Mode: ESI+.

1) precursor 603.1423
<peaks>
313.0661 = 999
291.0855 = 892
314.0700 = 399
139.0389 = 387 C7H7O3+
365.1348 = 312
123.0431 = 257 C7H7O2+
292.0815 = 217
261.1070 = 197 C13H18NaO4+
151.0403 = 182
165.0549 = 166 C9H9O3+
366.1373 = 134
311.0537 = 126
436.1057 = 126
204.0845 = 118
315.0684 = 118
365.1816 = 103
425.1276 = 99
251.1084 = 95 C10H19O7+
341.1205 = 95
454.0821 = 95
140.0453 = 91
149.0632 = 91
410.1157 = 91
119.0447 = 87 C6H8NaO+
151.0008 = 87
191.0087 = 87
248.9142 = 87
474.1084 = 87
601.1401 = 87
121.0290 = 83 C7H5O2+
161.0598 = 83 C10H9O2+
179.0713 = 83 C10H11O3+
195.0303 = 83
207.0669 = 83
259.0687 = 83 C16H12NaO2+
362.0540 = 83
</peaks>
Ion formula C30H28NaO12+; adduct and structure open. This ion alone may not settle the call. Eluted at 2.0 min.

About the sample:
Organism or sample type: Homo sapiens
MS platform: maXis
Material: skin swab
Title: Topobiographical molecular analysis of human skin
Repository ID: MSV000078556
